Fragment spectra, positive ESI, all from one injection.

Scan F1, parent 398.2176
363.219 : 0.344
363.181 : 1.000 <C20H27O6+ (loss of H2O + NH3)>
345.208 : 0.323
345.170 : 0.566 <C20H25O5+ (loss of 2 H2O + NH3)>
327.159 : 0.193 <C20H23O4+ (loss of H9NO3)>
265.144 : 0.338 <C15H21O4+>
247.133 : 0.177 <C15H19O3+>
209.117 : 0.176 <C12H17O3+>
183.102 : 0.352 <C10H15O3+>
167.107 : 0.227 <C10H15O2+>
165.091 : 0.288 <C10H13O2+>
153.091 : 0.187 <C9H13O2+>
149.096 : 0.181
135.081 : 0.257
133.101 : 0.169
123.081 : 0.206
119.086 : 0.174 <C9H11+>
109.065 : 0.296 <C7H9O+>
107.086 : 0.195 <C8H11+>
99.044 : 0.953 <C5H7O2+>
95.086 : 0.181 <C7H11+>
95.049 : 0.207 <C6H7O+>
C20H32NO7+; most likely C20H28O7 as [M+NH4]+. No structure assigned. Estimated probability 0.99. Retention 7.7 min.

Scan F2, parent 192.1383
192.138 : 1.000 <precursor>
119.049 : 0.775 <C8H7O+ (loss of C4H11N)>
100.076 : 0.149 <C5H10NO+ (loss of C7H8)>
91.054 : 0.027
DEET, CCN(CC)C(=O)c1cccc(C)c1 or a close isomer (C12H17NO, [M+H]+). Estimated probability 0.94. Retention 7.5 min.
Ranked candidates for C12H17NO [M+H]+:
- DEET, CCN(CC)C(=O)c1cccc(C)c1: 0.47
- other: 0.53

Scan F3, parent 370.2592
353.233 : 0.405 <C20H33O5+ (loss of NH3)>
353.195 : 0.517
335.222 : 0.732 <C20H31O4+ (loss of H2O + NH3)>
335.184 : 0.687
317.211 : 0.962 <C20H29O3+ (loss of 2 H2O + NH3)>
317.174 : 0.371
299.200 : 0.422 <C20H27O2+ (loss of H9NO3)>
251.164 : 0.307 <C15H23O3+>
209.117 : 1.000 <C12H17O3+>
183.102 : 0.893 <C10H15O3+>
173.133 : 0.298 <C13H17+>
167.107 : 0.299 <C10H15O2+>
165.091 : 0.321 <C10H13O2+>
154.123 : 0.302 <C9H16NO+>
133.101 : 0.416
125.060 : 0.295 <C7H9O2+>
121.101 : 0.306
119.086 : 0.381 <C9H11+>
109.065 : 0.300 <C7H9O+>
107.086 : 0.304 <C8H11+>
99.044 : 0.479 <C5H7O2+>
95.086 : 0.309 <C7H11+>
Ion formula C20H36NO5+; adduct and structure open. Estimated probability 1.00. Retention 7.5 min.

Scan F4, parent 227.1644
227.163 : 0.250 <precursor>
209.153 : 0.212
191.143 : 0.242 <C13H19O+ (loss of 2 H2O)>
173.133 : 0.119 <C13H17+ (loss of 3 H2O)>
163.148 : 0.081 <C12H19+ (loss of CH2O2 + H2O)>
149.133 : 0.080 <C11H17+ (loss of C2H6O3)>
147.117 : 0.041 <C11H15+ (loss of C2H8O3)>
135.117 : 0.087 <C10H15+ (loss of C3H8O3)>
133.101 : 0.059
125.096 : 1.000 <C8H13O+>
123.080 : 0.123
121.101 : 0.067
111.080 : 0.167 <C7H11O+>
109.101 : 0.056 <C8H13+>
107.086 : 0.195 <C8H11+>
105.070 : 0.044 <C8H9+>
100.112 : 0.110
99.080 : 0.049 <C6H11O+>
95.086 : 0.078 <C7H11+>
93.070 : 0.141 <C7H9+>
85.065 : 0.142 <C5H9O+>
81.070 : 0.061 <C6H9+>
Ion formula C13H23O3+; adduct and structure open. Estimated probability 1.00. Retention 7.7 min.

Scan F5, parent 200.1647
200.165 : 0.074 <precursor>
183.138 : 0.196 <C11H19O2+ (loss of NH3)>
165.127 : 0.391 <C11H17O+ (loss of H2O + NH3)>
147.117 : 0.549 <C11H15+ (loss of 2 H2O + NH3)>
137.132 : 0.090 <C10H17+ (loss of CH5NO2)>
123.117 : 0.156 <C9H15+ (loss of C2H7NO2)>
121.101 : 0.128
119.086 : 0.148 <C9H11+ (loss of C2H11NO2)>
107.086 : 0.061 <C8H11+ (loss of C3H11NO2)>
105.070 : 0.143 <C8H9+ (loss of C3H13NO2)>
99.080 : 0.086 <C6H11O+>
97.065 : 0.078 <C6H9O+>
95.086 : 0.956 <C7H11+>
93.070 : 0.049 <C7H9+>
91.054 : 0.096 <C7H7+>
85.065 : 0.477 <C5H9O+>
83.086 : 0.065 <C6H11+>
81.070 : 1.000 <C6H9+>
79.054 : 0.072 <C6H7+>
Ion formula C11H22NO2+; adduct and structure open. Estimated probability 0.96. Retention 7.7 min.

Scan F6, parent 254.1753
254.174 : 0.310 <precursor>
237.149 : 0.277 <C14H21O3+ (loss of NH3)>
209.154 : 0.117 <C13H21O2+ (loss of CH3NO)>
198.112 : 0.947 <C10H16NO3+ (loss of C4H8)>
198.081 : 0.031
181.086 : 1.000 <C10H13O3+ (loss of C4H11N)>
167.143 : 0.211 <C11H19O+ (loss of C3H5NO2)>
153.091 : 0.133 <C9H13O2+>
142.050 : 0.034
125.096 : 0.039
125.023 : 0.159 <C6H5O3+>
Ion formula C14H24NO3+; adduct and structure open. Estimated probability 0.99. Retention 7.8 min.

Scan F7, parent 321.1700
321.169 : 0.433 <precursor>
303.159 : 1.000 <C18H23O4+ (loss of H2O)>
285.185 : 0.460
285.149 : 0.436 <C18H21O3+ (loss of 2 H2O)>
205.122 : 0.596 <C13H17O2+>
175.112 : 0.382 <C12H15O+>
165.091 : 0.311 <C10H13O2+>
149.096 : 0.352
145.101 : 0.407
141.055 : 0.309 <C7H9O3+>
135.081 : 0.432
133.101 : 0.342
123.080 : 0.310
121.065 : 0.300 <C8H9O+>
119.086 : 0.343 <C9H11+>
111.081 : 0.293 <C7H11O+>
109.065 : 0.476 <C7H9O+>
107.086 : 0.400 <C8H11+>
99.044 : 0.585 <C5H7O2+>
95.086 : 0.532 <C7H11+>
95.049 : 0.418 <C6H7O+>
93.070 : 0.462 <C7H9+>
Ion formula C18H25O5+; adduct and structure open. Estimated probability 0.99. Retention 7.5 min.

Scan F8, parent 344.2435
309.205 : 0.498
291.195 : 0.409 <C18H27O3+ (loss of 2 H2O + NH3)>
273.185 : 0.184 <C18H25O2+ (loss of H9NO3)>
267.160 : 1.000 <C15H23O4+ (loss of C3H11NO)>
249.149 : 0.950 <C15H21O3+ (loss of C3H13NO2)>
231.138 : 0.347 <C15H19O2+>
223.133 : 0.164
191.107 : 0.252
189.127 : 0.155 <C13H17O+>
183.102 : 0.671 <C10H15O3+>
167.107 : 0.217 <C10H15O2+>
165.091 : 0.241 <C10H13O2+>
127.076 : 0.159 <C7H11O2+>
125.060 : 0.179 <C7H9O2+>
123.080 : 0.205
121.101 : 0.183
109.065 : 0.185 <C7H9O+>
107.086 : 0.273 <C8H11+>
99.044 : 0.406 <C5H7O2+>
95.086 : 0.234 <C7H11+>
93.070 : 0.177 <C7H9+>
85.065 : 0.175 <C5H9O+>
C18H34NO5+; most likely C18H30O5 as [M+NH4]+. No structure assigned. Estimated probability 0.99. Retention 7.8 min.
Ranked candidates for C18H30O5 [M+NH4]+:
- CC12OC(CC=CCCCCCCCC(=O)O)C(CCC1O)O2: 0.06
- CC1CCC2C(C)C(CCCO)OC3OC4(C)CCC1C32OO4: 0.04
- CCCOC1OC2OC3(C)CCC4C(C)CCC(C1C)C24OO3: 0.03
- CC(O)CC1OC2OC3(C)CCC4C(C)CCC(C1C)C24OO3: 0.03
- other: 0.84

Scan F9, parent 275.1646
275.164 : 0.429 <precursor>
257.154 : 0.920 <C17H21O2+ (loss of H2O)>
257.113 : 0.375
239.144 : 0.233 <C17H19O+ (loss of 2 H2O)>
229.123 : 0.253 <C15H17O2+ (loss of C2H6O)>
217.123 : 0.211 <C14H17O2+ (loss of C3H6O)>
215.143 : 1.000 <C15H19O+ (loss of C2H4O2)>
215.109 : 0.273
213.128 : 0.231 <C15H17O+ (loss of C2H6O2)>
199.112 : 0.296 <C14H15O+ (loss of C3H8O2)>
187.112 : 0.242 <C13H15O+ (loss of C4H8O2)>
173.096 : 0.259 <C12H13O+>
171.117 : 0.208 <C13H15+>
157.101 : 0.209 <C12H13+>
145.101 : 0.575
135.081 : 0.220
119.086 : 0.203 <C9H11+>
109.065 : 0.220 <C7H9O+>
107.086 : 0.218 <C8H11+>
105.070 : 0.297 <C8H9+>
99.044 : 0.603 <C5H7O2+>
93.070 : 0.198 <C7H9+>
Ion formula C17H23O3+; adduct and structure open. Estimated probability 1.00. Retention 7.8 min.

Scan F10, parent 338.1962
321.170 : 0.267 <C18H25O5+ (loss of NH3)>
303.159 : 1.000 <C18H23O4+ (loss of H2O + NH3)>
285.149 : 0.198 <C18H21O3+ (loss of 2 H2O + NH3)>
267.138 : 0.079 <C18H19O2+ (loss of H9NO3)>
257.154 : 0.089 <C17H21O2+ (loss of CH7NO3)>
205.122 : 0.265 <C13H17O2+>
191.107 : 0.077 <C12H15O2+>
187.112 : 0.064 <C13H15O+>
183.102 : 0.155 <C10H15O3+>
177.127 : 0.058 <C12H17O+>
177.091 : 0.073 <C11H13O2+>
165.091 : 0.114 <C10H13O2+>
159.081 : 0.072 <C11H11O+>
145.101 : 0.088
133.101 : 0.051
121.065 : 0.070 <C8H9O+>
119.086 : 0.049 <C9H11+>
107.086 : 0.049 <C8H11+>
101.060 : 0.054 <C5H9O2+>
99.044 : 0.070 <C5H7O2+>
95.086 : 0.096 <C7H11+>
93.070 : 0.054 <C7H9+>
C18H28NO5+; most likely C18H24O5 as [M+NH4]+. No structure assigned. Estimated probability 1.00. Retention 7.7 min.

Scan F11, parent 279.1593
279.160 : 0.161 <precursor>
261.149 : 1.000 <C16H21O3+ (loss of H2O)>
243.138 : 0.413 <C16H19O2+ (loss of 2 H2O)>
225.128 : 0.140 <C16H17O+ (loss of 3 H2O)>
219.138 : 0.121 <C14H19O2+ (loss of C2H4O2)>
215.143 : 0.128 <C15H19O+ (loss of CH2O2 + H2O)>
201.127 : 0.152 <C14H17O+ (loss of C2H6O3)>
183.102 : 0.458 <C10H15O3+ (loss of C6H8O)>
173.096 : 0.117 <C12H13O+>
165.091 : 0.650 <C10H13O2+>
151.112 : 0.118 <C10H15O+>
147.080 : 0.194 <C10H11O+>
145.101 : 0.119
135.080 : 0.160
133.101 : 0.336
123.080 : 0.301
119.086 : 0.161 <C9H11+>
107.086 : 0.124 <C8H11+>
101.060 : 0.129 <C5H9O2+>
99.044 : 0.123 <C5H7O2+>
95.086 : 0.135 <C7H11+>
93.070 : 0.144 <C7H9+>
Ion formula C16H23O4+; adduct and structure open. Estimated probability 1.00. Retention 7.6 min.

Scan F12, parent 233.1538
233.154 : 0.737 <precursor>
215.143 : 1.000 <C15H19O+ (loss of H2O)>
215.108 : 0.299
197.133 : 0.426 <C15H17+ (loss of 2 H2O)>
191.143 : 0.743 <C13H19O+ (loss of C2H2O)>
191.107 : 0.189 <C12H15O2+ (loss of C3H6)>
175.112 : 0.829 <C12H15O+ (loss of C3H6O)>
173.133 : 0.495 <C13H17+ (loss of C2H4O2)>
173.096 : 0.280 <C12H13O+ (loss of C3H8O)>
157.101 : 0.328 <C12H13+ (loss of C3H8O2)>
151.112 : 0.358 <C10H15O+ (loss of C5H6O)>
145.101 : 0.304
133.101 : 0.297
131.086 : 0.217 <C10H11+>
127.075 : 0.393 <C7H11O2+>
123.081 : 0.848
119.086 : 0.219 <C9H11+>
109.065 : 0.354 <C7H9O+>
107.086 : 0.289 <C8H11+>
105.070 : 0.366 <C8H9+>
95.086 : 0.183 <C7H11+>
81.070 : 0.446 <C6H9+>
Ion formula C15H21O2+; adduct and structure open. Estimated probability 1.00. Retention 7.8 min.

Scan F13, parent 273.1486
273.149 : 0.198 <precursor>
255.138 : 0.237 <C17H19O2+ (loss of H2O)>
231.138 : 0.113 <C15H19O2+ (loss of C2H2O)>
215.107 : 0.154 <C14H15O2+ (loss of C3H6O)>
215.047 : 0.061
213.128 : 0.058 <C15H17O+ (loss of C2H4O2)>
203.107 : 0.038
191.107 : 0.437 <C12H15O2+ (loss of C5H6O)>
189.091 : 0.105 <C12H13O2+ (loss of C5H8O)>
187.015 : 0.034
175.016 : 0.064
173.096 : 0.169 <C12H13O+>
163.075 : 1.000 <C10H11O2+>
149.096 : 0.044
147.080 : 0.043 <C10H11O+>
145.065 : 0.120 <C10H9O+>
123.080 : 0.088
Ion formula C17H21O3+; adduct and structure open. Estimated probability 1.00. Retention 7.6 min.

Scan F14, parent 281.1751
281.174 : 0.571 <precursor>
263.164 : 1.000 <C16H23O3+ (loss of H2O)>
245.154 : 0.747 <C16H21O2+ (loss of 2 H2O)>
203.143 : 0.523 <C14H19O+ (loss of C2H6O3)>
185.133 : 0.561 <C14H17+ (loss of C2H8O4)>
159.117 : 0.401 <C12H15+>
153.091 : 0.408 <C9H13O2+>
149.096 : 0.436
145.101 : 0.412
135.081 : 0.418
125.096 : 0.444 <C8H13O+>
123.081 : 0.419
121.101 : 0.481
119.086 : 0.441 <C9H11+>
109.101 : 0.405 <C8H13+>
109.065 : 0.509 <C7H9O+>
107.086 : 0.667 <C8H11+>
99.044 : 0.740 <C5H7O2+>
95.086 : 0.624 <C7H11+>
93.070 : 0.522 <C7H9+>
85.065 : 0.520 <C5H9O+>
81.070 : 0.507 <C6H9+>
Ion formula C16H25O4+; adduct and structure open. Estimated probability 1.00. Retention 7.8 min.

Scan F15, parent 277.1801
277.180 : 0.472 <precursor>
259.170 : 0.482 <C17H23O2+ (loss of H2O)>
259.133 : 0.314
241.159 : 0.246 <C17H21O+ (loss of 2 H2O)>
217.159 : 0.277 <C15H21O+ (loss of C2H4O2)>
201.127 : 0.411 <C14H17O+ (loss of C3H8O2)>
199.148 : 0.446 <C15H19+ (loss of C2H6O3)>
177.128 : 0.295 <C12H17O+>
161.096 : 0.233 <C11H13O+>
159.117 : 1.000 <C12H15+>
157.101 : 0.417 <C12H13+>
149.096 : 0.306
137.060 : 0.447 <C8H9O2+>
135.081 : 0.304
133.101 : 0.246
123.080 : 0.336
119.086 : 0.298 <C9H11+>
109.065 : 0.475 <C7H9O+>
107.086 : 0.376 <C8H11+>
99.044 : 0.274 <C5H7O2+>
95.086 : 0.290 <C7H11+>
93.070 : 0.338 <C7H9+>
Ion formula C17H25O3+; adduct and structure open. Estimated probability 1.00. Retention 7.5 min.

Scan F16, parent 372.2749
337.237 : 0.193 <C20H33O4+ (loss of H2O + NH3)>
337.200 : 0.141
319.226 : 1.000 <C20H31O3+ (loss of 2 H2O + NH3)>
301.216 : 0.998 <C20H29O2+ (loss of H9NO3)>
283.206 : 0.283 <C20H27O+ (loss of H11NO4)>
183.102 : 0.153 <C10H15O3+>
173.133 : 0.199 <C13H17+>
171.102 : 0.157 <C9H15O3+>
167.107 : 0.152 <C10H15O2+>
159.117 : 0.163 <C12H15+>
153.091 : 0.506 <C9H13O2+>
149.096 : 0.175
147.117 : 0.143 <C11H15+>
145.101 : 0.151
133.101 : 0.161
131.086 : 0.157 <C10H11+>
123.080 : 0.147
111.080 : 0.142 <C7H11O+>
109.065 : 0.282 <C7H9O+>
107.086 : 0.156 <C8H11+>
99.044 : 0.401 <C5H7O2+>
95.086 : 0.197 <C7H11+>
Ion formula C20H38NO5+; adduct and structure open. Estimated probability 1.00. Retention 7.5 min.

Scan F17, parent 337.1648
319.191 : 0.269
319.154 : 0.245 <C18H23O5+ (loss of H2O)>
301.180 : 0.245
301.144 : 1.000 <C18H21O4+ (loss of 2 H2O)>
167.107 : 0.219 <C10H15O2+>
159.117 : 0.211 <C12H15+>
151.076 : 0.209 <C9H11O2+>
149.096 : 0.233
145.101 : 0.264
133.101 : 0.271
123.081 : 0.256
121.101 : 0.323
119.086 : 0.283 <C9H11+>
111.081 : 0.250 <C7H11O+>
109.065 : 0.335 <C7H9O+>
107.086 : 0.302 <C8H11+>
105.070 : 0.216 <C8H9+>
99.044 : 0.443 <C5H7O2+>
95.086 : 0.293 <C7H11+>
93.070 : 0.323 <C7H9+>
85.065 : 0.212 <C5H9O+>
81.070 : 0.224 <C6H9+>
C18H25O6+; most likely C18H24O6 as [M+H]+. No structure assigned. Estimated probability 0.87. Retention 7.6 min.

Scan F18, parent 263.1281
263.128 : 0.813 <precursor>
245.154 : 0.231
245.117 : 0.548 <C15H17O3+ (loss of H2O)>
227.107 : 0.202 <C15H15O2+ (loss of 2 H2O)>
221.117 : 0.400 <C13H17O3+ (loss of C2H2O)>
217.123 : 0.270 <C14H17O2+ (loss of CH2O2)>
203.143 : 0.165
203.107 : 0.484 <C13H15O2+ (loss of C2H4O2)>
185.096 : 0.158 <C13H13O+ (loss of C2H6O3)>
175.112 : 0.189 <C12H15O+ (loss of C3H4O3)>
163.075 : 0.158 <C10H11O2+>
161.096 : 0.222 <C11H13O+>
157.101 : 0.165 <C12H13+>
149.060 : 1.000 <C9H9O2+>
148.088 : 0.435 <C10H12O+•>
147.081 : 0.237 <C10H11O+>
145.101 : 0.161
135.081 : 0.209
121.065 : 0.162 <C8H9O+>
109.065 : 0.169 <C7H9O+>
107.086 : 0.154 <C8H11+>
99.044 : 0.470 <C5H7O2+>
Ion formula C15H19O4+; adduct and structure open. Estimated probability 1.00. Retention 7.6 min.

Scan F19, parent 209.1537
209.154 : 0.781 <precursor>
191.143 : 1.000 <C13H19O+ (loss of H2O)>
191.107 : 0.208
173.133 : 0.455 <C13H17+ (loss of 2 H2O)>
163.148 : 0.319 <C12H19+ (loss of CH2O2)>
149.133 : 0.747 <C11H17+ (loss of C2H4O2)>
149.096 : 0.421
147.117 : 0.226 <C11H15+ (loss of C2H6O2)>
145.101 : 0.212
135.117 : 0.374 <C10H15+ (loss of C3H6O2)>
135.081 : 0.239
133.101 : 0.292
131.086 : 0.248 <C10H11+ (loss of C3H10O2)>
123.081 : 0.753
121.101 : 0.410
109.101 : 0.204 <C8H13+>
109.065 : 0.250 <C7H9O+>
107.086 : 0.693 <C8H11+>
105.070 : 0.242 <C8H9+>
95.086 : 0.628 <C7H11+>
93.070 : 0.503 <C7H9+>
81.070 : 0.333 <C6H9+>
Ion formula C13H21O2+; adduct and structure open. Estimated probability 1.00. Retention 7.5 min.

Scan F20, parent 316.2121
281.175 : 0.040 <C16H25O4+ (loss of H2O + NH3)>
267.159 : 0.875 <C15H23O4+ (loss of CH7NO)>
249.149 : 1.000 <C15H21O3+ (loss of CH9NO2)>
231.138 : 0.313 <C15H19O2+ (loss of CH11NO3)>
223.133 : 0.075 <C13H19O3+ (loss of C3H11NO2)>
213.128 : 0.085 <C15H17O+>
207.138 : 0.044 <C13H19O2+>
205.122 : 0.039
203.143 : 0.043 <C14H19O+>
191.107 : 0.245
189.128 : 0.101 <C13H17O+>
185.132 : 0.045 <C14H17+>
173.096 : 0.033
171.117 : 0.106 <C13H15+>
125.060 : 0.054 <C7H9O2+>
121.101 : 0.070
107.086 : 0.163 <C8H11+>
105.070 : 0.049 <C8H9+>
99.044 : 0.260 <C5H7O2+>
95.086 : 0.062 <C7H11+>
85.065 : 0.036
85.029 : 0.058 <C4H5O2+>
C16H30NO5+; most likely C16H26O5 as [M+NH4]+. No structure assigned. Estimated probability 0.96. Retention 7.8 min.

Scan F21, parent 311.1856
293.175 : 0.298 <C17H25O4+ (loss of H2O)>
275.164 : 0.282 <C17H23O3+ (loss of 2 H2O)>
167.107 : 1.000 <C10H15O2+>
159.117 : 0.233 <C12H15+>
149.096 : 0.246
147.117 : 0.338 <C11H15+>
137.096 : 0.542 <C9H13O+>
133.101 : 0.273
125.096 : 0.237 <C8H13O+>
123.080 : 0.317
121.101 : 0.274
119.086 : 0.326 <C9H11+>
111.081 : 0.312 <C7H11O+>
109.101 : 0.233 <C8H13+>
109.065 : 0.299 <C7H9O+>
107.086 : 0.426 <C8H11+>
105.070 : 0.236 <C8H9+>
99.044 : 0.390 <C5H7O2+>
95.086 : 0.631 <C7H11+>
95.049 : 0.295 <C6H7O+>
93.070 : 0.671 <C7H9+>
85.065 : 0.336 <C5H9O+>
Ion formula C17H27O5+; adduct and structure open. Estimated probability 0.99. Retention 7.7 min.

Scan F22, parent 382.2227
365.197 : 0.432 <C20H29O6+ (loss of NH3)>
365.025 : 0.371
347.185 : 1.000 <C20H27O5+ (loss of H2O + NH3)>
347.014 : 0.269
329.175 : 0.576 <C20H25O4+ (loss of 2 H2O + NH3)>
265.143 : 0.597 <C15H21O4+>
247.133 : 0.314 <C15H19O3+>
219.102 : 0.636 <C13H15O3+>
205.122 : 0.283 <C13H17O2+>
202.099 : 0.544 <C13H14O2+•>
201.091 : 0.402 <C13H13O2+>
183.102 : 0.529 <C10H15O3+>
173.096 : 0.292 <C12H13O+>
165.091 : 0.438 <C10H13O2+>
149.096 : 0.348
135.080 : 0.277
123.080 : 0.265
109.065 : 0.415 <C7H9O+>
107.049 : 0.507 <C7H7O+>
99.044 : 0.548 <C5H7O2+>
95.049 : 0.340 <C6H7O+>
93.070 : 0.255 <C7H9+>
Ion formula C20H32NO6+; adduct and structure open. Estimated probability 1.00. Retention 7.6 min.

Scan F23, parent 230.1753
198.149 : 1.000 <C11H20NO2+ (loss of CH4O)>
180.138 : 0.126 <C11H18NO+ (loss of CH6O2)>
170.154 : 0.070 <C10H20NO+ (loss of C2H4O2)>
163.112 : 0.076 <C11H15O+ (loss of CH9NO2)>
153.127 : 0.235 <C10H17O+ (loss of C2H7NO2)>
152.143 : 0.184 <C10H18N+ (loss of C2H6O3)>
145.101 : 0.033
135.117 : 0.360 <C10H15+ (loss of C2H9NO3)>
121.101 : 0.036
107.086 : 0.076 <C8H11+>
97.065 : 0.066 <C6H9O+>
95.086 : 0.041 <C7H11+>
93.070 : 0.064 <C7H9+>
81.070 : 0.045 <C6H9+>
C12H24NO3+; most likely C12H23NO3 as [M+H]+. No structure assigned. Likely class: Fatty Acyls. Estimated probability 1.00. Retention 7.5 min.

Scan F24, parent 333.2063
333.206 : 0.711 <precursor>
315.196 : 0.750 <C20H27O3+ (loss of H2O)>
315.159 : 0.604
297.185 : 0.519 <C20H25O2+ (loss of 2 H2O)>
165.091 : 0.497 <C10H13O2+>
159.117 : 0.526 <C12H15+>
149.096 : 0.773
147.081 : 0.440 <C10H11O+>
145.101 : 0.651
135.081 : 0.634
133.101 : 0.558
123.080 : 0.652
121.101 : 0.455
119.086 : 0.599 <C9H11+>
109.065 : 0.803 <C7H9O+>
107.086 : 0.746 <C8H11+>
105.070 : 0.498 <C8H9+>
99.044 : 1.000 <C5H7O2+>
95.086 : 0.562 <C7H11+>
95.049 : 0.465 <C6H7O+>
93.070 : 0.622 <C7H9+>
85.065 : 0.633 <C5H9O+>
Ion formula C20H29O4+; adduct and structure open. Estimated probability 1.00. Retention 7.9 min.

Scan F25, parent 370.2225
353.196 : 0.400 <C19H29O6+ (loss of NH3)>
335.222 : 0.245
335.185 : 0.354 <C19H27O5+ (loss of H2O + NH3)>
317.212 : 0.285
317.175 : 0.212 <C19H25O4+ (loss of 2 H2O + NH3)>
299.201 : 0.108
209.117 : 1.000 <C12H17O3+>
197.117 : 0.135 <C11H17O3+>
191.107 : 0.123 <C12H15O2+>
183.102 : 0.401 <C10H15O3+>
181.122 : 0.112 <C11H17O2+>
173.133 : 0.108 <C13H17+>
167.107 : 0.132 <C10H15O2+>
165.091 : 0.148 <C10H13O2+>
163.112 : 0.115 <C11H15O+>
125.060 : 0.171 <C7H9O2+>
123.080 : 0.121
121.101 : 0.144
107.086 : 0.131 <C8H11+>
99.044 : 0.144 <C5H7O2+>
95.086 : 0.135 <C7H11+>
93.070 : 0.114 <C7H9+>
C19H32NO6+; most likely C19H28O6 as [M+NH4]+. No structure assigned. Estimated probability 0.98. Retention 7.7 min.

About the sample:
Source given for the study: environmental samples
Mass spectrometer: Q Exactive
Study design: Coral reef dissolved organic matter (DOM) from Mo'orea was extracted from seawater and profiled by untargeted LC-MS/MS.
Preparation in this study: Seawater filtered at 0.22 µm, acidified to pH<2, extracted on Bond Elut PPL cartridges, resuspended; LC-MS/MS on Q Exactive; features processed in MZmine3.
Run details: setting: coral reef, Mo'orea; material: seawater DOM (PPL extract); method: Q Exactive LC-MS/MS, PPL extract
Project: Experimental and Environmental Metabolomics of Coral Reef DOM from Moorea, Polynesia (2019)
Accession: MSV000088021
